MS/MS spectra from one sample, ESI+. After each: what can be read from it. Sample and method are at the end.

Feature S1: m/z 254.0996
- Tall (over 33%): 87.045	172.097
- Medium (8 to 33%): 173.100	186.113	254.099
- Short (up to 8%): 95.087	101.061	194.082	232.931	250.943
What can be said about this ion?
Ion C10H17NNaO5+, likely [M+Na]+ of C10H17NO5; structure open. Another ion of the same compound would help confirm this. tR 3.8 min.
Peak assignments: 87.045 = C4H7O2+; 172.097 = C8H14NO3+; 186.113 = C9H16NO3+; 194.082 = C10H12NO3+; 254.099 = C10H17NNaO5+ (precursor)

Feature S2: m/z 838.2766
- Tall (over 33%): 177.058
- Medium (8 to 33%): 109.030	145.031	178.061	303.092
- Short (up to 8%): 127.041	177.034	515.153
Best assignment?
Ion formula C38H48NO20+; adduct and structure open. tR 3.8 min.
Peak assignments: 177.058 = C13H7N+•; 303.092 = C9H19O11+

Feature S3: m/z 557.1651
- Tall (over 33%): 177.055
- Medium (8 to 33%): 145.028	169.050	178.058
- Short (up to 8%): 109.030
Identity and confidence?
Ion formula C28H29O12+; adduct and structure open. Likely class: Cinnamic acids and derivatives. tR 4.1 min.
Peak assignments: 145.028 = C9H5O2+; 169.050 = C8H9O4+; 177.055 = C10H9O3+

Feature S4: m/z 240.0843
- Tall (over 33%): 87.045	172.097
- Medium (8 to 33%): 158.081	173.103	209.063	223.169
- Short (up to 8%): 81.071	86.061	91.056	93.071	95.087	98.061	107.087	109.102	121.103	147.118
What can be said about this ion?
Ion C9H15NNaO5+, likely [M+Na]+ of C9H15NO5; structure open. Likely class: Carboxylic acids and derivatives. Another ion of the same compound would help confirm this. tR 4.5 min.
Peak assignments: 87.045 = C4H7O2+; 158.081 = C7H12NO3+; 172.097 = C8H14NO3+

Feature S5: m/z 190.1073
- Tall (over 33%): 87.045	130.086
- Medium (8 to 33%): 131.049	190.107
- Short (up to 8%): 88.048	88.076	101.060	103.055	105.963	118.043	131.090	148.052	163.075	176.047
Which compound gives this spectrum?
Ion formula C8H16NO4+; adduct and structure open. tR 4.8 min.
Peak assignments: 87.045 = C4H7O2+; 88.076 = C4H10NO+; 130.086 = C6H12NO2+; 190.107 = C8H16NO4+ (precursor)

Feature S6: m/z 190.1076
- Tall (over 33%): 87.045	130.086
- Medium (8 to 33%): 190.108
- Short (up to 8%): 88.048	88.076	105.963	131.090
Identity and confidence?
Ion formula C8H16NO4+; adduct and structure open. tR 4.2 min.
Peak assignments: 87.045 = C4H7O2+; 88.076 = C4H10NO+; 130.086 = C6H12NO2+; 190.108 = C8H16NO4+ (precursor)

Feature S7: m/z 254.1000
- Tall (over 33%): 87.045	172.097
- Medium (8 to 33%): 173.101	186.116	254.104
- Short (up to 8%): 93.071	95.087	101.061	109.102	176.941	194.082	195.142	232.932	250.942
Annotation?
Ion C10H17NNaO5+, likely [M+Na]+ of C10H17NO5; structure open. Another ion of the same compound would help confirm this. tR 4.1 min.
Peak assignments: 87.045 = C4H7O2+; 109.102 = C8H13+; 172.097 = C8H14NO3+; 194.082 = C10H12NO3+

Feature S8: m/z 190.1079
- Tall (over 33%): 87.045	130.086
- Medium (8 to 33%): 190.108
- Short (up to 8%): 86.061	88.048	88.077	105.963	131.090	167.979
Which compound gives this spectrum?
Ion formula C8H16NO4+; adduct and structure open. tR 3.6 min.
Peak assignments: 87.045 = C4H7O2+; 130.086 = C6H12NO2+; 190.108 = C8H16NO4+ (precursor)

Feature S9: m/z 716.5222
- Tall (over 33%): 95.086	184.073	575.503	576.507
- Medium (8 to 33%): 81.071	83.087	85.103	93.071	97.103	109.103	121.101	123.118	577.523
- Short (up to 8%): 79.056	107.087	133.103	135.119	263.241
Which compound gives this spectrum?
Ion formula C39H75NO8P+; adduct and structure open. tR 5.2 min.
Peak assignments: 81.071 = C6H9+; 95.086 = C7H11+; 107.087 = C8H11+; 121.101 = C9H13+; 184.073 = C5H15NO4P+; 575.503 = C37H67O4+; 577.523 = C37H69O4+

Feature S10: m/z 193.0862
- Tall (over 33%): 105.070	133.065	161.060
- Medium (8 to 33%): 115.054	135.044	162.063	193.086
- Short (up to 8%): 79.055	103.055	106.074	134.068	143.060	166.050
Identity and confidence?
Ion formula C11H13O3+; adduct and structure open. tR 4.3 min.
Peak assignments: 105.070 = C8H9+; 115.054 = C9H7+; 133.065 = C9H9O+; 135.044 = C8H7O2+; 161.060 = C10H9O2+; 193.086 = C11H13O3+ (precursor)

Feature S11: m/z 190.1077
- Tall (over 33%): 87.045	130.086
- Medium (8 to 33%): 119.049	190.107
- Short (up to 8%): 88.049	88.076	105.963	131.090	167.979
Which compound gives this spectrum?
Ion formula C8H16NO4+; adduct and structure open. tR 3.8 min.
Peak assignments: 87.045 = C4H7O2+; 88.076 = C4H10NO+; 119.049 = C8H7O+; 130.086 = C6H12NO2+; 190.107 = C8H16NO4+ (precursor)

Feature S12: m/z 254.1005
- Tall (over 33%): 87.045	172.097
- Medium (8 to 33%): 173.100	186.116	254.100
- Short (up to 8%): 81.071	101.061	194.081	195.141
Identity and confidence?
Ion C10H17NNaO5+, likely [M+Na]+ of C10H17NO5; structure open. Another ion of the same compound would help confirm this. tR 3.7 min.
Peak assignments: 87.045 = C4H7O2+; 172.097 = C8H14NO3+; 194.081 = C10H12NO3+; 254.100 = C10H17NNaO5+ (precursor)

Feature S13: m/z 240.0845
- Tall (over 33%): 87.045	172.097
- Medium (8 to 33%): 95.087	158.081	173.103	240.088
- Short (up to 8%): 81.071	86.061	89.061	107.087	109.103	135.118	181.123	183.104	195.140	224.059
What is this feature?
Ion C9H15NNaO5+, likely [M+Na]+ of C9H15NO5; structure open. Another ion of the same compound would help confirm this. tR 4.1 min.
Peak assignments: 87.045 = C4H7O2+; 158.081 = C7H12NO3+; 172.097 = C8H14NO3+

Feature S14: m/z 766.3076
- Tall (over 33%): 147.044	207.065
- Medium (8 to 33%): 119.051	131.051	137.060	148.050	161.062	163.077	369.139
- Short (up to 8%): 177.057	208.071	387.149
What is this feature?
Unassigned. tR 3.9 min.

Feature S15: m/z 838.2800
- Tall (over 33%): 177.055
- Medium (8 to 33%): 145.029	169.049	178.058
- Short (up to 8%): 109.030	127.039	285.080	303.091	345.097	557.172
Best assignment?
Smiglaside C (Not validated), COc1cc(C=CC(=O)OCC2OC(CO)(OC3OC(COC(C)=O)C(OC(C)=O)C(O)C3OC(C)=O)C(OC(=O)C=Cc3ccc(O)c(OC)c3)C2O)ccc1O or a close isomer (C38H44O20, [M+NH4]+). Likely class: Carboxylic acids and derivatives. tR 3.9 min.
Chance of each structure for C38H44O20 [M+NH4]+: Smiglaside C (Not validated), COc1cc(C=CC(=O)OCC2OC(CO)(OC3OC(COC(C)=O)C(OC(C)=O)C(O)C3OC(C)=O)C(OC(=O)C=Cc3ccc(O)c(OC)c3)C2O)ccc1O (0.34); COc1cc(C=CC(=O)OCC2OC(COC(C)=O)(OC3OC(COC(C)=O)C(O)C(O)C3O)C(OC(=O)C=Cc3ccc(O)c(OC)c3)C2OC(C)=O)ccc1O (0.03); not listed (0.63)
Peak assignments: 127.039 = C6H7O3+; 145.029 = C9H5O2+; 169.049 = C8H9O4+; 177.055 = C10H9O3+; 345.097 = C18H17O7+

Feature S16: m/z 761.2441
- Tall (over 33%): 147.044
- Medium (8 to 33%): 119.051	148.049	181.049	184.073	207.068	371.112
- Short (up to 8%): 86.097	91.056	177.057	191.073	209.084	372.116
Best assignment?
No confident match or formula. tR 4.1 min.

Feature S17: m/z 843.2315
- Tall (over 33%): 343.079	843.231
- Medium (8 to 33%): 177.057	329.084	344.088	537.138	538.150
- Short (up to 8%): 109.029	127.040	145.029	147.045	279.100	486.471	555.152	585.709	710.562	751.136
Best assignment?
Smiglaside C (Not validated), COc1cc(C=CC(=O)OCC2OC(CO)(OC3OC(COC(C)=O)C(OC(C)=O)C(O)C3OC(C)=O)C(OC(=O)C=Cc3ccc(O)c(OC)c3)C2O)ccc1O or a close isomer (C38H44O20, [M+Na]+). Likely class: Carboxylic acids and derivatives. tR 3.8 min.
Chance of each structure for C38H44O20 [M+Na]+: Smiglaside C (Not validated), COc1cc(C=CC(=O)OCC2OC(CO)(OC3OC(COC(C)=O)C(OC(C)=O)C(O)C3OC(C)=O)C(OC(=O)C=Cc3ccc(O)c(OC)c3)C2O)ccc1O (0.42); COc1cc(C=CC(=O)OCC2OC(COC(C)=O)(OC3OC(COC(C)=O)C(O)C(O)C3OC(C)=O)C(OC(=O)C=Cc3ccc(O)c(OC)c3)C2O)ccc1O (0.04); not listed (0.54)
Peak assignments: 109.029 = C6H5O2+; 127.040 = C6H7O3+; 145.029 = C9H5O2+; 147.045 = C9H7O2+; 279.100 = C16H16NaO3+; 329.084 = C12H18NaO9+; 343.079 = C16H16NaO7+; 344.088 = C16H17NaO7+•; 843.231 = C38H44NaO20+ (precursor)

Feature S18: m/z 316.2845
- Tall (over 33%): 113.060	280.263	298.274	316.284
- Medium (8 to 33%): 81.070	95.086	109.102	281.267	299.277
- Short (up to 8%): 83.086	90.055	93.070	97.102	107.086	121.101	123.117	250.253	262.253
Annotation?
Ion formula C18H38NO3+; adduct and structure open. tR 4.7 min.
Peak assignments: 81.070 = C6H9+; 83.086 = C6H11+; 90.055 = C3H8NO2+; 93.070 = C7H9+; 95.086 = C7H11+; 97.102 = C7H13+; 107.086 = C8H11+; 109.102 = C8H13+; 113.060 = C6H9O2+; 121.101 = C9H13+; 123.117 = C9H15+; 250.253 = C17H32N+; 262.253 = C18H32N+; 280.263 = C18H34NO+; 298.274 = C18H36NO2+; 316.284 = C18H38NO3+ (precursor)

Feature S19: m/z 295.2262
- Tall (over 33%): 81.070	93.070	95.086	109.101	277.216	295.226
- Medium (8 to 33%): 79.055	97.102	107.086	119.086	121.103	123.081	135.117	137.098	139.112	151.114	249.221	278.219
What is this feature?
Ion formula C18H31O3+; adduct and structure open. tR 5.1 min.
Peak assignments: 79.055 = C6H7+; 81.070 = C6H9+; 93.070 = C7H9+; 95.086 = C7H11+; 97.102 = C7H13+; 107.086 = C8H11+; 109.101 = C8H13+; 119.086 = C9H11+; 123.081 = C8H11O+; 135.117 = C10H15+; 139.112 = C9H15O+; 249.221 = C17H29O+; 277.216 = C18H29O2+; 295.226 = C18H31O3+ (precursor)

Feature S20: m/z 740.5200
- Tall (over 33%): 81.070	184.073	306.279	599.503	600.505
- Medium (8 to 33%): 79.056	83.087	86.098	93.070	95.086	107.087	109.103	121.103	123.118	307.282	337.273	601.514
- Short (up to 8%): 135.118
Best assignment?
Ion formula C41H75NO8P+; adduct and structure open. Likely class: Glycerophospholipids. tR 5.2 min.
Peak assignments: 81.070 = C6H9+; 93.070 = C7H9+; 95.086 = C7H11+; 184.073 = C5H15NO4P+; 306.279 = C20H36NO+; 337.273 = C21H37O3+; 599.503 = C39H67O4+

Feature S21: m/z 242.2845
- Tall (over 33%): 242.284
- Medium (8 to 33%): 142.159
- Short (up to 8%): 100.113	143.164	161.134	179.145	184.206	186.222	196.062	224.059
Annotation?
C16H36N, seen as [M]+; assigned to Tetrabutylammonium, CCCC[N+](CCCC)(CCCC)CCCC. Likely class: Organonitrogen compounds. tR 3.9 min.
Chance of each structure for C16H36N [M]+: Tetrabutylammonium, CCCC[N+](CCCC)(CCCC)CCCC (0.95); not listed (0.05)
Peak assignments: 142.159 = C9H20N+; 184.206 = C12H26N+; 186.222 = C12H28N+; 242.284 = C16H36N+ (precursor)

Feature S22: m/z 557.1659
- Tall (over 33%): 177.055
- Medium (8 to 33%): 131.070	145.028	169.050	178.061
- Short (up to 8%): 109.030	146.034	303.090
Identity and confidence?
Ion formula C28H29O12+; adduct and structure open. Likely class: Cinnamic acids and derivatives. tR 4.0 min.
Peak assignments: 131.070 = C6H11O3+; 145.028 = C9H5O2+; 169.050 = C8H9O4+; 177.055 = C10H9O3+

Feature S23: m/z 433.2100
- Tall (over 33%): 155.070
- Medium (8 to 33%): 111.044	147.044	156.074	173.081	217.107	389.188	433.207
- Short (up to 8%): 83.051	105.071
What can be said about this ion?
Unassigned. tR 4.5 min.

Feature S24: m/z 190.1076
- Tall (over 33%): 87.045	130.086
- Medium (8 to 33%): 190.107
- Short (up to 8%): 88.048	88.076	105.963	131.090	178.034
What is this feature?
Ion formula C8H16NO4+; adduct and structure open. Likely class: Carboxylic acids and derivatives. tR 4.6 min.
Peak assignments: 87.045 = C4H7O2+; 88.076 = C4H10NO+; 130.086 = C6H12NO2+; 190.107 = C8H16NO4+ (precursor)

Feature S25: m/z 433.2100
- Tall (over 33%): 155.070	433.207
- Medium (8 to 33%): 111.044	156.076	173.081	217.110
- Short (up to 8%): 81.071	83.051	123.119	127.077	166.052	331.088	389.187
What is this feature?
No confident match or formula. tR 3.9 min.

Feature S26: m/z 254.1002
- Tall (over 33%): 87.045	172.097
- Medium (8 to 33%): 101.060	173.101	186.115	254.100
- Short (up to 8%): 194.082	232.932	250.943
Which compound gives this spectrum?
Ion C10H17NNaO5+, likely [M+Na]+ of C10H17NO5; structure open. Likely class: Carboxylic acids and derivatives. Another ion of the same compound would help confirm this. tR 3.9 min.
Peak assignments: 87.045 = C4H7O2+; 101.060 = C5H9O2+; 172.097 = C8H14NO3+; 194.082 = C10H12NO3+; 254.100 = C10H17NNaO5+ (precursor)

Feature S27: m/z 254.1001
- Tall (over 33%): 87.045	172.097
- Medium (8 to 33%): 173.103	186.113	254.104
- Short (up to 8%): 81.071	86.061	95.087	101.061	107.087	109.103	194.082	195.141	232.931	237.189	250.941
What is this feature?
Ion C10H17NNaO5+, likely [M+Na]+ of C10H17NO5; structure open. Another ion of the same compound would help confirm this. tR 4.5 min.
Peak assignments: 87.045 = C4H7O2+; 172.097 = C8H14NO3+; 186.113 = C9H16NO3+; 194.082 = C10H12NO3+

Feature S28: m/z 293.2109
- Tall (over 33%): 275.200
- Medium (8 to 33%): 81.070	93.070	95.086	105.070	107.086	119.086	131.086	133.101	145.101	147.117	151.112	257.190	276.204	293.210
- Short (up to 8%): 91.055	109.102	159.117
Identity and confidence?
Ion C18H29O3+, likely [M+H]+ of C18H28O3; structure open. tR 5.0 min.
Chance of each structure for C18H28O3 [M+H]+: 10-OPDA, CCC=CCC1C=CC(=O)C1CCCCCCCC(=O)O (0.11); 8-[3-oxo-2-[(E)-pent-2-enyl]cyclopenten-1-yl]octanoic acid, CCC=CCC1=C(CCCCCCCC(=O)O)CCC1=O (0.11); not listed (0.78)
Peak assignments: 81.070 = C6H9+; 91.055 = C7H7+; 93.070 = C7H9+; 95.086 = C7H11+; 105.070 = C8H9+; 107.086 = C8H11+; 109.102 = C8H13+; 119.086 = C9H11+; 131.086 = C10H11+; 133.101 = C10H13+; 145.101 = C11H13+; 147.117 = C11H15+; 151.112 = C10H15O+; 159.117 = C12H15+; 257.190 = C18H25O+; 275.200 = C18H27O2+; 293.210 = C18H29O3+ (precursor)

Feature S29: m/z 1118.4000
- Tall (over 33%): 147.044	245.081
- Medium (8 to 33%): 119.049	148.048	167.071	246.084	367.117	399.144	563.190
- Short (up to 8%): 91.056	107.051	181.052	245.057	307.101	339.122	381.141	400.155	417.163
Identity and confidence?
Unknown. tR 4.8 min.

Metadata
Source: Zea mays
Mass spectrometer: Q-Exactive
This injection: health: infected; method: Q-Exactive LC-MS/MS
Project: 3D-Maize I
